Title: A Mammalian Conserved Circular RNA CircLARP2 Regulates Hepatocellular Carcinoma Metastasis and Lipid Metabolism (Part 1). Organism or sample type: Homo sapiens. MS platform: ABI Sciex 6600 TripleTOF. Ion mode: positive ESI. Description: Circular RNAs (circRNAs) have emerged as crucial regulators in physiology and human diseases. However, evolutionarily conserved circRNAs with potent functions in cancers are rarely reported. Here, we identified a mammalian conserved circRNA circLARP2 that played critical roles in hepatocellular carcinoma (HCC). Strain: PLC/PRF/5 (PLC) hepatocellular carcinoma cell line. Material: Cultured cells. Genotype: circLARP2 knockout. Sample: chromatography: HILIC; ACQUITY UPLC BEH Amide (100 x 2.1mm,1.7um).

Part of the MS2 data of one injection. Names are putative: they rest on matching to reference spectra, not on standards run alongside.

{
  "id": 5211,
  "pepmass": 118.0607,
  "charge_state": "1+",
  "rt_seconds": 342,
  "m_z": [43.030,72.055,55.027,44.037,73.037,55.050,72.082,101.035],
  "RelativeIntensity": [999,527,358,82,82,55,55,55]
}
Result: C3H8N3O2+; most likely C3H7N3O2 as [M+H]+. No structure assigned. Likely class: Carboxylic acids and derivatives.
Fragment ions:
  m/z 101.035 C3H5N2O2+ (NH3 lost)

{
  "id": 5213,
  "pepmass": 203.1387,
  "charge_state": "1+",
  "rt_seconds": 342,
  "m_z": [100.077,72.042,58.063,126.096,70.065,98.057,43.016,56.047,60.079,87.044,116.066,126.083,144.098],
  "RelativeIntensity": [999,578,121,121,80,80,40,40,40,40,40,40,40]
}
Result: Ion formula C9H19N2O3+; adduct and structure open. Another ion of the same compound would help confirm this.
Fragment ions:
  m/z 70.065 C4H8N+
  m/z 87.044 C4H7O2+
  m/z 100.077 C5H10NO+

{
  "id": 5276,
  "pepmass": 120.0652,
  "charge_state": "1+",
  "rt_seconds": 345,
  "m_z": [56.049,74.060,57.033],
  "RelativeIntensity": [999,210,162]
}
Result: C4H10NO3+; most likely C4H9NO3 as [M+H]+. No structure assigned. Likely class: Carboxylic acids and derivatives.
Fragment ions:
  m/z 56.049 C3H6N+ (CH2O2 + H2O lost)
  m/z 57.033 C3H5O+ (CH5NO2 lost)
  m/z 74.060 C3H8NO+ (CH2O2 lost)
Possible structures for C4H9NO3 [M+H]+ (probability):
  threonine, CC(O)C(N)C(=O)O: 0.49
  N-(1,1-dihydroxypropan-2-yl)formamide, CC(NC=O)C(O)O: 0.04
  N-(1,2-dihydroxypropyl)formamide, CC(O)C(O)NC=O: 0.03
  other: 0.44

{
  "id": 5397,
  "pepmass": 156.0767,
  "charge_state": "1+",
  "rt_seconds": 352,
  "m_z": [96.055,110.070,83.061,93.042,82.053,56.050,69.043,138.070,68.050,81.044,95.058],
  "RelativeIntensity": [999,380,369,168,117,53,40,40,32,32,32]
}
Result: C6H10N3O2+; most likely C6H9N3O2 as [M+H]+. No structure assigned.
Fragment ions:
  m/z 56.050 C3H6N+
  m/z 83.061 C4H7N2+ (C2H3NO2 lost)
  m/z 96.055 C4H6N3+ (C2H4O2 lost)
  m/z 110.070 C5H8N3+ (CH2O2 lost)

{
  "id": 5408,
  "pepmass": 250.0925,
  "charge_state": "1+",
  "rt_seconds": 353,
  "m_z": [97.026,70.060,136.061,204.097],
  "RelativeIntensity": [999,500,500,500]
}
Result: Ion formula C10H12N5O3+; adduct and structure open. Possibly formed in the source.
Fragment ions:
  m/z 136.061 C5H6N5+

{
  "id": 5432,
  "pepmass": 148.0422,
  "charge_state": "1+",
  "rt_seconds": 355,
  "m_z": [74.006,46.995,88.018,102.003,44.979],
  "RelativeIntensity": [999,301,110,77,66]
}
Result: C5H10NO2S+; most likely C5H9NO2S as [M+H]+. No structure assigned. Likely class: Carboxylic acids and derivatives.
Fragment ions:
  m/z 44.979 CHS+
  m/z 46.995 CH3S+
  m/z 74.006 C2H4NS+ (C3H6O2 lost)

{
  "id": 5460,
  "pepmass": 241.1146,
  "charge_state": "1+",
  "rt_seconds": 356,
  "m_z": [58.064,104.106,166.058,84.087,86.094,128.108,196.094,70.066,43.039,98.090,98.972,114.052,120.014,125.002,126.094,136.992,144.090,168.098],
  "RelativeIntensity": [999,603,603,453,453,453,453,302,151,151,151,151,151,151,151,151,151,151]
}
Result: C9H18N2NaO4+; most likely C9H18N2O4 as [M+Na]+. No structure assigned. Likely class: Carboxylic acids and derivatives. Another ion of the same compound would help confirm this.
Fragment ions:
  m/z 58.064 C3H8N+
  m/z 70.066 C4H8N+
  m/z 104.106 C5H14NO+
  m/z 114.052 C3H9NNaO2+
  m/z 128.108 C7H14NO+
  m/z 168.098 C7H15NNaO2+ (C2H3NO2 lost)
  m/z 196.094 C8H15NNaO3+ (CH3NO lost)

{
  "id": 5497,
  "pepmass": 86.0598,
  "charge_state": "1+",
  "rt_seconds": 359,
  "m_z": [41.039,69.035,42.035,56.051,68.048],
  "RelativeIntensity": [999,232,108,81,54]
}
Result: Ion formula C4H8NO+; adduct and structure open.
Fragment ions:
  m/z 41.039 C3H5+ (CH3NO lost)
  m/z 42.035 C2H4N+ (C2H4O lost)
  m/z 68.048 C4H6N+ (H2O lost)
  m/z 69.035 C4H5O+ (NH3 lost)

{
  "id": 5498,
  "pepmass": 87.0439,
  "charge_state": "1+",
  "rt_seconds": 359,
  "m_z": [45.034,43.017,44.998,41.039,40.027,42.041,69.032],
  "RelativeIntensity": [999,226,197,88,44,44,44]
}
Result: Ion formula C4H7O2+; adduct and structure open.
Fragment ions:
  m/z 41.039 C3H5+ (CH2O2 lost)
  m/z 43.017 C2H3O+ (C2H4O lost)
  m/z 44.998 CHO2+ (C3H6 lost)
  m/z 45.034 C2H5O+ (C2H2O lost)
  m/z 69.032 C4H5O+ (H2O lost)

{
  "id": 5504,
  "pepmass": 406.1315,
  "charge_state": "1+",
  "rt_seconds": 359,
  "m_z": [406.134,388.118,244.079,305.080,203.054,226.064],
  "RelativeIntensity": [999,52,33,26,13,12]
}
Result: C14H25NO11, seen as [M+Na]+. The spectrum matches Gal.beta.1-4GlcNAc, CC(=O)NC1C(O)OC(CO)C(OC2OC(CO)C(O)C(O)C2O)C1O (MSI level 2). No standard was run, so an isomer is possible. Class: Organooxygen compounds.
Fragment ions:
  m/z 244.079 C8H15NNaO6+
  m/z 388.118 C14H23NNaO10+ (H2O lost)
  m/z 406.134 precursor

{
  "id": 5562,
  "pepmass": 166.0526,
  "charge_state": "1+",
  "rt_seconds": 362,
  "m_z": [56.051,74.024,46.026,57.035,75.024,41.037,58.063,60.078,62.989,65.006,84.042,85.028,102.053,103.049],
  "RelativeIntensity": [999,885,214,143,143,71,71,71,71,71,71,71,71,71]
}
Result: C5H11NO3S, seen as [M+H]+. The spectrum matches Methionine sulfoxide, CS(=O)CCC(N)C(=O)O (MSI level 2). Compound class: Organic acids and derivatives > Carboxylic acids and derivatives.
Fragment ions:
  m/z 41.037 C3H5+
  m/z 57.035 C3H5O+
  m/z 65.006 CH5OS+
  m/z 74.024 C2H4NO2+ (C3H8OS lost)

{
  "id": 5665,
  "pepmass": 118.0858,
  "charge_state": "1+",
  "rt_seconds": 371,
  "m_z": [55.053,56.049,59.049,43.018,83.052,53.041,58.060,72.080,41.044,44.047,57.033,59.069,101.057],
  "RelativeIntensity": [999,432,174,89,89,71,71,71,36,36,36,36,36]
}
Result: Tentative: 5-aminopentanoate (C5H11NO2, [M+H]+), C(CN)CCC(=O)O, or a close isomer. Belongs to Organic acids and derivatives > Carboxylic acids and derivatives.
Fragment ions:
  m/z 43.018 C2H3O+ (C3H9NO lost)
  m/z 55.053 C4H7+ (CH5NO2 lost)
  m/z 56.049 C3H6N+ (C2H6O2 lost)
  m/z 57.033 C3H5O+ (C2H7NO lost)
  m/z 59.049 C3H7O+ (C2H5NO lost)
  m/z 72.080 C4H10N+ (CH2O2 lost)
